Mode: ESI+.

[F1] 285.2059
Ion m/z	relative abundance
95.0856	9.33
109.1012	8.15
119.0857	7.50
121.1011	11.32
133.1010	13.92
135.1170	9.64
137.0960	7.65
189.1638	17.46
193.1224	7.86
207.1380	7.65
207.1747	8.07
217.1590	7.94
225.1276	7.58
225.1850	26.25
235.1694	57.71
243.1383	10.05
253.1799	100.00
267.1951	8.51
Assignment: C16H29O4+; most likely C16H28O4 as [M+H]+. No structure assigned. Observed at 19.6 min.
Assigned peaks: 267.1951: C16H27O3+ loss of H2O; 253.1799: C15H25O3+ loss of CH4O; 235.1694: C15H23O2+ loss of CH6O2; 225.1850: C14H25O2+ loss of C2H4O2; 217.1590: C15H21O+ loss of CH8O3; 207.1747: C14H23O+ loss of C2H6O3; 207.1380: C13H19O2+ loss of C3H10O2; 189.1638: C14H21+ loss of C2H8O4; 137.0960: C9H13O+ loss of C7H16O3; 135.1170: C10H15+ loss of C6H14O4; 133.1010: C10H13+ loss of C6H16O4; 121.1011: C9H13+ loss of C7H16O4; 119.0857: C9H11+ loss of C7H18O4; 109.1012: C8H13+ loss of C8H16O4; 95.0856: C7H11+ loss of C9H18O4

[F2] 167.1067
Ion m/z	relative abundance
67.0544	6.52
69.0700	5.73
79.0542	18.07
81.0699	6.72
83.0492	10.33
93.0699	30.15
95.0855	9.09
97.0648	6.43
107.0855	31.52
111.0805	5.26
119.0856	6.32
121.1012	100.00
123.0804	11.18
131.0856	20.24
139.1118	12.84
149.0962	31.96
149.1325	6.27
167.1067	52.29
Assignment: Composition C10H15O2+; not identified further. Observed at 19.5 min.
Assigned peaks: 167.1067: C10H15O2+ precursor; 149.0962: C10H13O+ loss of H2O; 139.1118: C9H15O+ loss of CO; 131.0856: C10H11+ loss of 2 H2O; 123.0804: C8H11O+ loss of C2H4O; 121.1012: C9H13+ loss of CH2O2; 119.0856: C9H11+ loss of CH4O2; 111.0805: C7H11O+ loss of C3H4O; 107.0855: C8H11+ loss of C2H4O2; 97.0648: C6H9O+ loss of C4H6O; 95.0855: C7H11+ loss of C3H4O2; 93.0699: C7H9+ loss of C3H6O2; 83.0492: C5H7O+ loss of C5H8O; 81.0699: C6H9+ loss of C4H6O2; 79.0542: C6H7+ loss of C4H8O2; 69.0700: C5H9+ loss of C5H6O2; 67.0544: C5H7+ loss of C5H8O2

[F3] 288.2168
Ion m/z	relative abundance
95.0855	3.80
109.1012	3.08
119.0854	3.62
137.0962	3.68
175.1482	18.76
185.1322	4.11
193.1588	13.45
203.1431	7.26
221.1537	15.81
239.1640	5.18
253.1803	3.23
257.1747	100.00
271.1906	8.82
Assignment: Composition C15H30NO4+; not identified further. Observed at 19.9 min.
Assigned peaks: 271.1906: C15H27O4+ loss of NH3; 257.1747: C14H25O4+ loss of CH5N; 239.1640: C14H23O3+ loss of CH7NO; 221.1537: C14H21O2+ loss of CH9NO2; 203.1431: C14H19O+ loss of CH11NO3; 193.1588: C13H21O+ loss of C2H9NO3; 185.1322: C14H17+ loss of CH13NO4; 175.1482: C13H19+ loss of C2H11NO4

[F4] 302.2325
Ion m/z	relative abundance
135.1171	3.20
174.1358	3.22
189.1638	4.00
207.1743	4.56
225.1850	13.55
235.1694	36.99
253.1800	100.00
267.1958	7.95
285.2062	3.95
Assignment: Composition C16H32NO4+; not identified further. Observed at 19.5 min.
Assigned peaks: 267.1958: C16H27O3+ loss of H2O + NH3; 253.1800: C15H25O3+ loss of CH7NO; 235.1694: C15H23O2+ loss of CH9NO2; 225.1850: C14H25O2+ loss of C2H7NO2; 207.1743: C14H23O+ loss of C2H9NO3; 189.1638: C14H21+ loss of C2H11NO4

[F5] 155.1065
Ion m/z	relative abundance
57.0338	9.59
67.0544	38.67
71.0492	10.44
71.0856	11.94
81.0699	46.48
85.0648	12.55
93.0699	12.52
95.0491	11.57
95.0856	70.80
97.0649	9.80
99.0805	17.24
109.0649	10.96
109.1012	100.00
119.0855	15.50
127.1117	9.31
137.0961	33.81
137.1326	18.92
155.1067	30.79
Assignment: C9H15O2+; most likely C9H14O2 as [M+H]+. No structure assigned. Observed at 19.6 min.
Assigned peaks: 155.1067: C9H15O2+ precursor; 137.0961: C9H13O+ loss of H2O; 127.1117: C8H15O+ loss of CO; 119.0855: C9H11+ loss of 2 H2O; 109.1012: C8H13+ loss of CH2O2; 109.0649: C7H9O+ loss of C2H6O; 99.0805: C6H11O+ loss of C3H4O; 97.0649: C6H9O+ loss of C3H6O; 95.0856: C7H11+ loss of C2H4O2; 95.0491: C6H7O+ loss of C3H8O; 93.0699: C7H9+ loss of C2H6O2; 85.0648: C5H9O+ loss of C4H6O; 81.0699: C6H9+ loss of C3H6O2; 71.0856: C5H11+ loss of C4H4O2; 71.0492: C4H7O+ loss of C5H8O; 67.0544: C5H7+ loss of C4H8O2; 57.0338: C3H5O+ loss of C6H10O

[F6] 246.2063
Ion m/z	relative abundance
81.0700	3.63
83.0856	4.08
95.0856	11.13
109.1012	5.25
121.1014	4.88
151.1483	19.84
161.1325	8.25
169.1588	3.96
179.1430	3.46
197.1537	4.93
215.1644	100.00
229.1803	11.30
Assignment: Composition C13H28NO3+; not identified further. Observed at 19.8 min.
Assigned peaks: 229.1803: C13H25O3+ loss of NH3; 215.1644: C12H23O3+ loss of CH5N; 197.1537: C12H21O2+ loss of CH7NO; 161.1325: C12H17+ loss of CH11NO3; 151.1483: C11H19+ loss of C2H9NO3; 121.1014: C9H13+ loss of C4H15NO3; 109.1012: C8H13+ loss of C5H15NO3; 95.0856: C7H11+ loss of C6H17NO3; 83.0856: C6H11+ loss of C7H17NO3

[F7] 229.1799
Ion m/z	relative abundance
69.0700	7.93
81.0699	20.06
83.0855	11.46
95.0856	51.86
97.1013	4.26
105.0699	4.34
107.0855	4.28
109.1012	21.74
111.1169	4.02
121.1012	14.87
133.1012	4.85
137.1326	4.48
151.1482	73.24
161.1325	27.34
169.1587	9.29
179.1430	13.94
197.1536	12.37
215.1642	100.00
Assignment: C13H25O3+; most likely C13H24O3 as [M+H]+. No structure assigned. Likely class: Fatty Acyls. Observed at 19.7 min.
Assigned peaks: 215.1642: C12H23O3+ loss of CH2; 197.1536: C12H21O2+ loss of CH4O; 179.1430: C12H19O+ loss of CH6O2; 169.1587: C11H21O+ loss of C2H4O2; 161.1325: C12H17+ loss of CH8O3; 151.1482: C11H19+ loss of C2H6O3; 137.1326: C10H17+ loss of C3H8O3; 133.1012: C10H13+ loss of C3H12O3; 121.1012: C9H13+ loss of C4H12O3; 111.1169: C8H15+ loss of C5H10O3; 109.1012: C8H13+ loss of C5H12O3; 107.0855: C8H11+ loss of C5H14O3; 105.0699: C8H9+ loss of C5H16O3; 97.1013: C7H13+ loss of C6H12O3; 95.0856: C7H11+ loss of C6H14O3; 83.0855: C6H11+ loss of C7H14O3; 81.0699: C6H9+ loss of C7H16O3; 69.0700: C5H9+ loss of C8H16O3

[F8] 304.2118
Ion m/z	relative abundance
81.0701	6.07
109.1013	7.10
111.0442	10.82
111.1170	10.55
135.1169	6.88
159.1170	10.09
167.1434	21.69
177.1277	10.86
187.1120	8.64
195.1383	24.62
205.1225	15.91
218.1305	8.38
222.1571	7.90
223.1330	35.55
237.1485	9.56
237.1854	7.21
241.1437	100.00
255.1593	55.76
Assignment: Composition C15H30NO5+; not identified further. Observed at 19.5 min.
Assigned peaks: 255.1593: C14H23O4+ loss of CH7NO; 241.1437: C13H21O4+ loss of C2H9NO; 237.1485: C14H21O3+ loss of CH9NO2; 223.1330: C13H19O3+ loss of C2H11NO2; 205.1225: C13H17O2+ loss of C2H13NO3; 195.1383: C12H19O2+ loss of C3H11NO3; 187.1120: C13H15O+ loss of C2H15NO4; 177.1277: C12H17O+ loss of C3H13NO4; 167.1434: C11H19O+ loss of C4H11NO4; 159.1170: C12H15+ loss of C3H15NO5; 135.1169: C10H15+ loss of C5H15NO5; 111.1170: C8H15+ loss of C7H15NO5; 111.0442: C6H7O2+ loss of C9H23NO3; 109.1013: C8H13+ loss of C7H17NO5; 81.0701: C6H9+

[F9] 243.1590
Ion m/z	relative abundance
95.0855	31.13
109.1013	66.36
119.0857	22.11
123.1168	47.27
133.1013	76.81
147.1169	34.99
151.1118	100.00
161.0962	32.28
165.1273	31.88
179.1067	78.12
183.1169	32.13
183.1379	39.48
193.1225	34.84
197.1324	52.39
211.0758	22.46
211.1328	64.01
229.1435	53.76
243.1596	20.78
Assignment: C13H23O4+; most likely C13H22O4 as [M+H]+. No structure assigned. Observed at 19.7 min.
Candidates for C13H22O4 [M+H]+, with the chance of each: dimethyl undec-3-enedioate, COC(=O)CC=CCCCCCCC(=O)OC 0.11; none of these 0.89
Assigned peaks: 243.1596: C13H23O4+ precursor; 229.1435: C12H21O4+ loss of CH2; 211.1328: C12H19O3+ loss of CH4O; 193.1225: C12H17O2+ loss of CH6O2; 183.1379: C11H19O2+ loss of C2H4O2; 179.1067: C11H15O2+ loss of C2H8O2; 165.1273: C11H17O+ loss of C2H6O3; 161.0962: C11H13O+ loss of C2H10O3; 151.1118: C10H15O+ loss of C3H8O3; 147.1169: C11H15+ loss of C2H8O4; 133.1013: C10H13+ loss of C3H10O4; 123.1168: C9H15+ loss of C4H8O4; 119.0857: C9H11+ loss of C4H12O4; 109.1013: C8H13+ loss of C5H10O4; 95.0855: C7H11+ loss of C6H12O4

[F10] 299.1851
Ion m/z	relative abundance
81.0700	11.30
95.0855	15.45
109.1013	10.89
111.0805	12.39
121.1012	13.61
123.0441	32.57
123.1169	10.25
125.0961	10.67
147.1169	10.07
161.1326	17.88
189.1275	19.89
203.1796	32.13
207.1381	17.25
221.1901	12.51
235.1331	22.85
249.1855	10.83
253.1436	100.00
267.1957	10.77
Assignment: Composition C16H27O5+; not identified further. Observed at 19.7 min.
Assigned peaks: 253.1436: C14H21O4+ loss of C2H6O; 235.1331: C14H19O3+ loss of C2H8O2; 221.1901: C15H25O+ loss of CH2O4; 207.1381: C13H19O2+ loss of C3H8O3; 203.1796: C15H23+ loss of CH4O5; 189.1275: C13H17O+ loss of C3H10O4; 161.1326: C12H17+ loss of C4H10O5; 147.1169: C11H15+ loss of C5H12O5; 125.0961: C8H13O+ loss of C8H14O4; 123.1169: C9H15+ loss of C7H12O5; 123.0441: C7H7O2+ loss of C9H20O3; 121.1012: C9H13+ loss of C7H14O5; 111.0805: C7H11O+ loss of C9H16O4; 109.1013: C8H13+ loss of C8H14O5; 95.0855: C7H11+; 81.0700: C6H9+

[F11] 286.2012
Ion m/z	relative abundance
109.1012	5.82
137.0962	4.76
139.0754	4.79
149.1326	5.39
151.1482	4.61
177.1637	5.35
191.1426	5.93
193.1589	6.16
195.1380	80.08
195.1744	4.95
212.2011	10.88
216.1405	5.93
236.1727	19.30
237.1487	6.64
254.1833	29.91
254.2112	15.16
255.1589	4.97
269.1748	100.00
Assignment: Composition C15H28NO4+; not identified further. Observed at 19.5 min.
Assigned peaks: 269.1748: C15H25O4+ loss of NH3; 255.1589: C14H23O4+ loss of CH5N; 237.1487: C14H21O3+ loss of CH7NO; 212.2011: C13H26NO+ loss of C2H2O3; 195.1744: C13H23O+ loss of C2H5NO3; 195.1380: C12H19O2+ loss of C3H9NO2; 193.1589: C13H21O+ loss of C2H7NO3; 191.1426: C13H19O+ loss of C2H9NO3; 177.1637: C13H21+ loss of C2H7NO4; 151.1482: C11H19+ loss of C4H9NO4; 149.1326: C11H17+ loss of C4H11NO4; 139.0754: C8H11O2+ loss of C7H17NO2; 137.0962: C9H13O+ loss of C6H15NO3; 109.1012: C8H13+ loss of C7H15NO4

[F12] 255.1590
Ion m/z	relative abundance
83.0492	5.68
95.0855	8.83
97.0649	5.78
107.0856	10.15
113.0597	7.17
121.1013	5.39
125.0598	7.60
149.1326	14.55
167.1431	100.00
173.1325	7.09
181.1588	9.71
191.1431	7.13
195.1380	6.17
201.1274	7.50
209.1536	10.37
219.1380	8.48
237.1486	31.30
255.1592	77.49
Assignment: Composition C14H23O4+; not identified further. Observed at 19.7 min.
Assigned peaks: 255.1592: C14H23O4+ precursor; 237.1486: C14H21O3+ loss of H2O; 219.1380: C14H19O2+ loss of 2 H2O; 209.1536: C13H21O2+ loss of CH2O2; 201.1274: C14H17O+ loss of 3 H2O; 195.1380: C12H19O2+ loss of C2H4O2; 191.1431: C13H19O+ loss of CH2O2 + H2O; 181.1588: C12H21O+ loss of C2H2O3; 173.1325: C13H17+ loss of CH6O4; 167.1431: C11H19O+ loss of C3H4O3; 149.1326: C11H17+ loss of C3H6O4; 125.0598: C7H9O2+ loss of C7H14O2; 121.1013: C9H13+ loss of C5H10O4; 113.0597: C6H9O2+ loss of C8H14O2; 107.0856: C8H11+ loss of C6H12O4; 97.0649: C6H9O+ loss of C8H14O3; 95.0855: C7H11+ loss of C7H12O4; 83.0492: C5H7O+ loss of C9H16O3

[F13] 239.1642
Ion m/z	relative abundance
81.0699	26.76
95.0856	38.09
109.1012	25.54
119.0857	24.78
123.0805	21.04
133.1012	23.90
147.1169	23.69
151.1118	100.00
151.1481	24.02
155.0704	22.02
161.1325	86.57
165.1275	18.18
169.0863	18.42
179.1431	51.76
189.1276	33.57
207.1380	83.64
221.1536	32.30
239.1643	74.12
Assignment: Composition C14H23O3+; not identified further. Observed at 19.8 min.
Assigned peaks: 239.1643: C14H23O3+ precursor; 221.1536: C14H21O2+ loss of H2O; 207.1380: C13H19O2+ loss of CH4O; 189.1276: C13H17O+ loss of CH6O2; 179.1431: C12H19O+ loss of C2H4O2; 169.0863: C9H13O3+ loss of C5H10; 165.1275: C11H17O+ loss of C3H6O2; 161.1325: C12H17+ loss of C2H6O3; 155.0704: C8H11O3+ loss of C6H12; 151.1481: C11H19+ loss of C3H4O3; 151.1118: C10H15O+ loss of C4H8O2; 147.1169: C11H15+ loss of C3H8O3; 133.1012: C10H13+ loss of C4H10O3; 123.0805: C8H11O+ loss of C6H12O2; 119.0857: C9H11+ loss of C5H12O3; 109.1012: C8H13+ loss of C6H10O3; 95.0856: C7H11+ loss of C7H12O3; 81.0699: C6H9+ loss of C8H14O3

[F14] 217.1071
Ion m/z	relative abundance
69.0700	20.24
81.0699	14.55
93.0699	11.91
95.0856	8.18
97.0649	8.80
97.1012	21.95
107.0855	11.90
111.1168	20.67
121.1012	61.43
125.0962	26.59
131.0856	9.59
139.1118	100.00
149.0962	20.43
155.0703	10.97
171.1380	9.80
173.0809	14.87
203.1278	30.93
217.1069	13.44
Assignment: Composition C10H17O5+; not identified further. Observed at 19.7 min.
Assigned peaks: 217.1069: C10H17O5+ precursor; 173.0809: C8H13O4+ loss of C2H4O; 155.0703: C8H11O3+ loss of C2H6O2; 139.1118: C9H15O+ loss of CH2O4; 125.0962: C8H13O+ loss of C2H4O4; 121.1012: C9H13+ loss of CH4O5; 111.1168: C8H15+ loss of C2H2O5; 107.0855: C8H11+ loss of C2H6O5; 97.1012: C7H13+ loss of C3H4O5; 97.0649: C6H9O+ loss of C4H8O4; 95.0856: C7H11+ loss of C3H6O5; 93.0699: C7H9+ loss of C3H8O5; 81.0699: C6H9+ loss of C4H8O5; 69.0700: C5H9+ loss of C5H8O5

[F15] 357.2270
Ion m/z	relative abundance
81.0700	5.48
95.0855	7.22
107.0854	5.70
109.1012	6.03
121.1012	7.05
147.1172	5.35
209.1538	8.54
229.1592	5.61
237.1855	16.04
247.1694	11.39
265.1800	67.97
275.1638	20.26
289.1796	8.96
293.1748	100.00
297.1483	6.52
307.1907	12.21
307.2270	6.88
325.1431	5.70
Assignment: C19H33O6+; most likely C19H32O6 as [M+H]+. No structure assigned. Observed at 19.8 min.
Assigned peaks: 307.1907: C18H27O4+ loss of CH6O2; 293.1748: C17H25O4+ loss of C2H8O2; 289.1796: C18H25O3+ loss of CH8O3; 275.1638: C17H23O3+ loss of C2H10O3; 265.1800: C16H25O3+ loss of C3H8O3; 247.1694: C16H23O2+ loss of C3H10O4; 237.1855: C15H25O2+ loss of C4H8O4; 229.1592: C16H21O+ loss of C3H12O5; 209.1538: C13H21O2+ loss of C6H12O4; 147.1172: C11H15+; 121.1012: C9H13+; 109.1012: C8H13+; 107.0854: C8H11+; 95.0855: C7H11+; 81.0700: C6H9+

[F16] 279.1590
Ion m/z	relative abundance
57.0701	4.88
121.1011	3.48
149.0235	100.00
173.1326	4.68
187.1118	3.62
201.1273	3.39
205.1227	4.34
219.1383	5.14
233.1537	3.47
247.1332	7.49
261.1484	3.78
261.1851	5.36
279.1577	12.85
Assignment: C16H23O4+; most likely C16H22O4 as [M+H]+. No structure assigned. Observed at 19.5 min.
Candidates for C16H22O4 [M+H]+, with the chance of each: Dibutyl phthalate, CCCCOC(=O)c1ccccc1C(=O)OCCCC 0.16; Diisobutyl phthalate, CC(C)COC(=O)c1ccccc1C(=O)OCC(C)C 0.06; Octyl hydrogen phthalate, CCCCCCCCOC(=O)c1ccccc1C(=O)O 0.03; none of these 0.75
Assigned peaks: 279.1577: C16H23O4+ precursor; 247.1332: C15H19O3+ loss of CH4O; 219.1383: C14H19O2+ loss of C2H4O2; 205.1227: C13H17O2+ loss of C3H6O2; 173.1326: C13H17+ loss of C3H6O4; 149.0235: C8H5O3+ loss of C8H18O; 57.0701: C4H9+

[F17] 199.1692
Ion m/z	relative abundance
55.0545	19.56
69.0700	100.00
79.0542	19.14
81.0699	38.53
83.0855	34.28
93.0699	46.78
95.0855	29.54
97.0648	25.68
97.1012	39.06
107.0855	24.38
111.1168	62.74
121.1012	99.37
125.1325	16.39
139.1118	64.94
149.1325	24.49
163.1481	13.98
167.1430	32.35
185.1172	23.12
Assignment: Composition C12H23O2+; not identified further. Observed at 19.6 min.
Assigned peaks: 167.1430: C11H19O+ loss of CH4O; 163.1481: C12H19+ loss of 2 H2O; 149.1325: C11H17+ loss of CH6O2; 139.1118: C9H15O+ loss of C3H8O; 125.1325: C9H17+ loss of C3H6O2; 121.1012: C9H13+ loss of C3H10O2; 111.1168: C8H15+ loss of C4H8O2; 107.0855: C8H11+ loss of C4H12O2; 97.1012: C7H13+ loss of C5H10O2; 97.0648: C6H9O+ loss of C6H14O; 95.0855: C7H11+ loss of C5H12O2; 93.0699: C7H9+ loss of C5H14O2; 83.0855: C6H11+ loss of C6H12O2; 81.0699: C6H9+ loss of C6H14O2; 79.0542: C6H7+ loss of C6H16O2; 69.0700: C5H9+ loss of C7H14O2; 55.0545: C4H7+ loss of C8H16O2

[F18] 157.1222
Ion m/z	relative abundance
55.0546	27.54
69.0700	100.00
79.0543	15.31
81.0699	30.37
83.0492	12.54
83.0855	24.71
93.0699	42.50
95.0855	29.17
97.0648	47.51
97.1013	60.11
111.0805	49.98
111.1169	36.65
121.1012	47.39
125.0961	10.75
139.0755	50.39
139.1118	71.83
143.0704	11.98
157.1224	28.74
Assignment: Composition C9H17O2+; not identified further. Likely class: Lactones. Observed at 19.6 min.
Assigned peaks: 157.1224: C9H17O2+ precursor; 139.1118: C9H15O+ loss of H2O; 125.0961: C8H13O+ loss of CH4O; 121.1012: C9H13+ loss of 2 H2O; 111.1169: C8H15+ loss of CH2O2; 111.0805: C7H11O+ loss of C2H6O; 97.1013: C7H13+ loss of C2H4O2; 97.0648: C6H9O+ loss of C3H8O; 95.0855: C7H11+ loss of C2H6O2; 93.0699: C7H9+ loss of C2H8O2; 83.0855: C6H11+ loss of C3H6O2; 83.0492: C5H7O+ loss of C4H10O; 81.0699: C6H9+ loss of C3H8O2; 79.0543: C6H7+ loss of C3H10O2; 69.0700: C5H9+ loss of C4H8O2; 55.0546: C4H7+ loss of C5H10O2

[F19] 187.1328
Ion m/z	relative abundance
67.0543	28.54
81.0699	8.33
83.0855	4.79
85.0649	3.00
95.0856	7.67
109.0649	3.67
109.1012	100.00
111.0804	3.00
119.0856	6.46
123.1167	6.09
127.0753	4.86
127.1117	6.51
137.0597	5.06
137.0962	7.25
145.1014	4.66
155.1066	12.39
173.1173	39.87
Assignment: C10H19O3+; most likely C10H18O3 as [M+H]+. No structure assigned. Observed at 19.9 min.
Assigned peaks: 173.1173: C9H17O3+ loss of CH2; 155.1066: C9H15O2+ loss of CH4O; 137.0962: C9H13O+ loss of CH6O2; 127.1117: C8H15O+ loss of C2H4O2; 127.0753: C7H11O2+ loss of C3H8O; 123.1167: C9H15+ loss of CH2O2 + H2O; 119.0856: C9H11+ loss of CH8O3; 109.1012: C8H13+ loss of C2H6O3; 95.0856: C7H11+ loss of C3H8O3; 83.0855: C6H11+ loss of C4H8O3; 81.0699: C6H9+ loss of C4H10O3; 67.0543: C5H7+ loss of C5H12O3

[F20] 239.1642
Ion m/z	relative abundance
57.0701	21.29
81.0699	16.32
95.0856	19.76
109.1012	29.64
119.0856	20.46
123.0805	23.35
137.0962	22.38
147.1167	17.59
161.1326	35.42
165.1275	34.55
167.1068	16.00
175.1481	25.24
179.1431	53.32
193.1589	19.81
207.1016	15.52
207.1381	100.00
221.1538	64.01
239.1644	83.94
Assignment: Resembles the [M+H]+ spectrum of Methyl jasmonate (CCC=CCC1C(=O)CCC1CC(=O)OC, m/z 225.1485); the precursor differs by +CH2. Formula C14H22O3, [M+H]+. Reads as one more CH2 (methylated form or homolog). The formula is firmer than the structure. Observed at 19.5 min.
Assigned peaks: 239.1644: C14H23O3+ precursor; 221.1538: C14H21O2+ loss of H2O; 207.1381: C13H19O2+ loss of CH4O; 179.1431: C12H19O+ loss of C2H4O2; 175.1481: C13H19+ loss of CH2O2 + H2O; 165.1275: C11H17O+ loss of C3H6O2; 161.1326: C12H17+ loss of C2H6O3; 147.1167: C11H15+ loss of C3H8O3; 137.0962: C9H13O+ loss of C5H10O2; 123.0805: C8H11O+ loss of C6H12O2; 119.0856: C9H11+ loss of C5H12O3; 109.1012: C8H13+ loss of C6H10O3; 95.0856: C7H11+ loss of C7H12O3; 81.0699: C6H9+ loss of C8H14O3; 57.0701: C4H9+ loss of C10H14O3

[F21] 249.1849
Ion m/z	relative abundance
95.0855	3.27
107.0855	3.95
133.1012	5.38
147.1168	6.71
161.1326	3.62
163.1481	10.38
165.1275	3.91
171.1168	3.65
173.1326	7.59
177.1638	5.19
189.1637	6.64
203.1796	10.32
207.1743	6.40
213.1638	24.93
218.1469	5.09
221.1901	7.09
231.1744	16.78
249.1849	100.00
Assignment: Composition C16H25O2+; not identified further. Observed at 19.7 min.
Assigned peaks: 249.1849: C16H25O2+ precursor; 231.1744: C16H23O+ loss of H2O; 221.1901: C15H25O+ loss of CO; 213.1638: C16H21+ loss of 2 H2O; 207.1743: C14H23O+ loss of C2H2O; 203.1796: C15H23+ loss of CH2O2; 189.1637: C14H21+ loss of C2H4O2; 177.1638: C13H21+ loss of C3H4O2; 173.1326: C13H17+ loss of C3H8O2; 171.1168: C13H15+ loss of C3H10O2; 165.1275: C11H17O+ loss of C5H8O; 163.1481: C12H19+ loss of C4H6O2; 161.1326: C12H17+ loss of C4H8O2; 147.1168: C11H15+ loss of C5H10O2; 133.1012: C10H13+ loss of C6H12O2; 107.0855: C8H11+ loss of C8H14O2; 95.0855: C7H11+ loss of C9H14O2

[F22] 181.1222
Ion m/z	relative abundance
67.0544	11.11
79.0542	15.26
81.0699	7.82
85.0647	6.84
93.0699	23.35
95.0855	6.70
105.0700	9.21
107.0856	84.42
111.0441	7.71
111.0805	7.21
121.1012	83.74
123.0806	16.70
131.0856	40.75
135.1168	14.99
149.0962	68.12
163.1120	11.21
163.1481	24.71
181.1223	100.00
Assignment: Composition C11H17O2+; not identified further. Observed at 19.5 min.
Assigned peaks: 181.1223: C11H17O2+ precursor; 163.1120: C11H15O+ loss of H2O; 149.0962: C10H13O+ loss of CH4O; 135.1168: C10H15+ loss of CH2O2; 131.0856: C10H11+ loss of CH6O2; 123.0806: C8H11O+ loss of C3H6O; 121.1012: C9H13+ loss of C2H4O2; 111.0805: C7H11O+ loss of C4H6O; 111.0441: C6H7O2+ loss of C5H10; 107.0856: C8H11+ loss of C3H6O2; 105.0700: C8H9+ loss of C3H8O2; 95.0855: C7H11+ loss of C4H6O2; 93.0699: C7H9+ loss of C4H8O2; 85.0647: C5H9O+ loss of C6H8O; 81.0699: C6H9+ loss of C5H8O2; 79.0542: C6H7+ loss of C5H10O2; 67.0544: C5H7+ loss of C6H10O2

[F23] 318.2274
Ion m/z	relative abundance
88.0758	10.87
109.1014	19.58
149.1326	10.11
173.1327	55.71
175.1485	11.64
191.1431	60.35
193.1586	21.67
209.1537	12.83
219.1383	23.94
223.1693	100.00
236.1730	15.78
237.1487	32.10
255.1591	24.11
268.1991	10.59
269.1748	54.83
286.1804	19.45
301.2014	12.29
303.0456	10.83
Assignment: Composition C16H32NO5+; not identified further. Observed at 19.5 min.
Assigned peaks: 301.2014: C16H29O5+ loss of NH3; 269.1748: C15H25O4+ loss of CH7NO; 255.1591: C14H23O4+ loss of C2H9NO; 237.1487: C14H21O3+ loss of C2H11NO2; 223.1693: C14H23O2+ loss of C2H9NO3; 219.1383: C14H19O2+ loss of C2H13NO3; 209.1537: C13H21O2+ loss of C3H11NO3; 193.1586: C13H21O+ loss of C3H11NO4; 191.1431: C13H19O+ loss of C3H13NO4; 175.1485: C13H19+ loss of C3H13NO5; 173.1327: C13H17+ loss of C3H15NO5; 149.1326: C11H17+ loss of C5H15NO5; 109.1014: C8H13+

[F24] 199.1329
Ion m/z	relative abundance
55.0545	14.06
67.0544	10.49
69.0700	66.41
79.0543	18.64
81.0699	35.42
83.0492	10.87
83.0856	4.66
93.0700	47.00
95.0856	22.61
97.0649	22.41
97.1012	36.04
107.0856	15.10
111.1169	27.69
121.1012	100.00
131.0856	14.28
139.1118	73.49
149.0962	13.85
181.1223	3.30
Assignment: Composition C11H19O3+; not identified further. Observed at 19.5 min.
Assigned peaks: 149.0962: C10H13O+ loss of CH6O2; 139.1118: C9H15O+ loss of C2H4O2; 131.0856: C10H11+ loss of CH8O3; 121.1012: C9H13+ loss of C2H6O3; 111.1169: C8H15+ loss of C3H4O3; 107.0856: C8H11+ loss of C3H8O3; 97.1012: C7H13+ loss of C4H6O3; 97.0649: C6H9O+ loss of C5H10O2; 95.0856: C7H11+ loss of C4H8O3; 93.0700: C7H9+ loss of C4H10O3; 83.0856: C6H11+ loss of C5H8O3; 83.0492: C5H7O+ loss of C6H12O2; 81.0699: C6H9+ loss of C5H10O3; 79.0543: C6H7+ loss of C5H12O3; 69.0700: C5H9+ loss of C6H10O3; 67.0544: C5H7+ loss of C6H12O3; 55.0545: C4H7+ loss of C7H12O3

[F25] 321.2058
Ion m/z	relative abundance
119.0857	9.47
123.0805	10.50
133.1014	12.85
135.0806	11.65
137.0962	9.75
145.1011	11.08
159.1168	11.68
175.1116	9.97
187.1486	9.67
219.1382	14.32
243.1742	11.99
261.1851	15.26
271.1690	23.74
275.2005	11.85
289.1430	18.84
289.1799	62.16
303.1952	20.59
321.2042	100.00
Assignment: Unassigned. Observed at 19.7 min.

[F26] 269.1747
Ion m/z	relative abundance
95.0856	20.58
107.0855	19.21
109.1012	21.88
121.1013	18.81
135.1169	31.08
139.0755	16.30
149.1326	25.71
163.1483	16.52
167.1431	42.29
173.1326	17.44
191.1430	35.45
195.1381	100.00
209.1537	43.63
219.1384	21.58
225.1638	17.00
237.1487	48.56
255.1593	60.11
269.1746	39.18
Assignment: C15H25O4+; most likely C15H24O4 as [M+H]+. No structure assigned. Observed at 19.8 min.
Assigned peaks: 269.1746: C15H25O4+ precursor; 255.1593: C14H23O4+ loss of CH2; 237.1487: C14H21O3+ loss of CH4O; 219.1384: C14H19O2+ loss of CH6O2; 209.1537: C13H21O2+ loss of C2H4O2; 195.1381: C12H19O2+ loss of C3H6O2; 191.1430: C13H19O+ loss of C2H6O3; 173.1326: C13H17+ loss of C2H8O4; 167.1431: C11H19O+ loss of C4H6O3; 163.1483: C12H19+ loss of C3H6O4; 149.1326: C11H17+ loss of C4H8O4; 139.0755: C8H11O2+ loss of C7H14O2; 135.1169: C10H15+ loss of C5H10O4; 121.1013: C9H13+ loss of C6H12O4; 109.1012: C8H13+ loss of C7H12O4; 107.0855: C8H11+ loss of C7H14O4; 95.0856: C7H11+ loss of C8H14O4

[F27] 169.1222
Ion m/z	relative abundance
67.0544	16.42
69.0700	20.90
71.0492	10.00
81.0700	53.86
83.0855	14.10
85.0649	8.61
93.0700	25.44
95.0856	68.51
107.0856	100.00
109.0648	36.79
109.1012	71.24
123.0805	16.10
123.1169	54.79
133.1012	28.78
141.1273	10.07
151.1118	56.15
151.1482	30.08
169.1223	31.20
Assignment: Composition C10H17O2+; not identified further. Observed at 19.8 min.
Assigned peaks: 169.1223: C10H17O2+ precursor; 151.1118: C10H15O+ loss of H2O; 141.1273: C9H17O+ loss of CO; 133.1012: C10H13+ loss of 2 H2O; 123.1169: C9H15+ loss of CH2O2; 123.0805: C8H11O+ loss of C2H6O; 109.1012: C8H13+ loss of C2H4O2; 109.0648: C7H9O+ loss of C3H8O; 107.0856: C8H11+ loss of C2H6O2; 95.0856: C7H11+ loss of C3H6O2; 93.0700: C7H9+ loss of C3H8O2; 85.0649: C5H9O+ loss of C5H8O; 83.0855: C6H11+ loss of C4H6O2; 81.0700: C6H9+ loss of C4H8O2; 71.0492: C4H7O+ loss of C6H10O; 69.0700: C5H9+ loss of C5H8O2; 67.0544: C5H7+ loss of C5H10O2

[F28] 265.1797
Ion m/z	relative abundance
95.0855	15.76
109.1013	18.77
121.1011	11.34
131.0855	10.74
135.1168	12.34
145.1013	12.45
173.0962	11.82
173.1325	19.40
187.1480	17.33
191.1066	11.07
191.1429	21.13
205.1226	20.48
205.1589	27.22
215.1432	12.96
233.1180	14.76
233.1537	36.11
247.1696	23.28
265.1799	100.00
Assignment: Composition C16H25O3+; not identified further. Observed at 19.9 min.
Assigned peaks: 265.1799: C16H25O3+ precursor; 247.1696: C16H23O2+ loss of H2O; 233.1537: C15H21O2+ loss of CH4O; 215.1432: C15H19O+ loss of CH6O2; 205.1589: C14H21O+ loss of C2H4O2; 205.1226: C13H17O2+ loss of C3H8O; 191.1429: C13H19O+ loss of C3H6O2; 191.1066: C12H15O2+ loss of C4H10O; 187.1480: C14H19+ loss of C2H6O3; 173.1325: C13H17+ loss of C3H8O3; 145.1013: C11H13+ loss of C5H12O3; 135.1168: C10H15+ loss of C6H10O3; 131.0855: C10H11+ loss of C6H14O3; 121.1011: C9H13+ loss of C7H12O3; 109.1013: C8H13+ loss of C8H12O3; 95.0855: C7H11+ loss of C9H14O3

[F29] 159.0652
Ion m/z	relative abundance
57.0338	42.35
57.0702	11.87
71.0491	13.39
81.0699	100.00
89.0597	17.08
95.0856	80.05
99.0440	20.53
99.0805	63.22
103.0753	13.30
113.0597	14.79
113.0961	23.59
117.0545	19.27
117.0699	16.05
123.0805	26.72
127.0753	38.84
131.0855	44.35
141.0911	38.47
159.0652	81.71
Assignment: Composition C7H11O4+; not identified further. Observed at 19.8 min.
Assigned peaks: 159.0652: C7H11O4+ precursor; 117.0545: C5H9O3+ loss of C2H2O; 113.0597: C6H9O2+ loss of CH2O2; 103.0753: C5H11O2+ loss of C2O2; 99.0440: C5H7O2+ loss of C2H4O2; 89.0597: C4H9O2+ loss of C3H2O2; 81.0699: C6H9+ loss of CH2O4; 71.0491: C4H7O+ loss of C3H4O3; 57.0702: C4H9+ loss of C3H2O4; 57.0338: C3H5O+ loss of C4H6O3

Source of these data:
Listed for the study as a whole: Synechococcus, environmental samples
Acquired on: Q Exactive HF
Preparation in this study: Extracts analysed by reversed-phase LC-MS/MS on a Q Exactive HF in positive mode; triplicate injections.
Method: positive mode LC-MS/MS, Q Exactive HF
Dataset: DOM Interlab-LCMS 2021 - Lab24
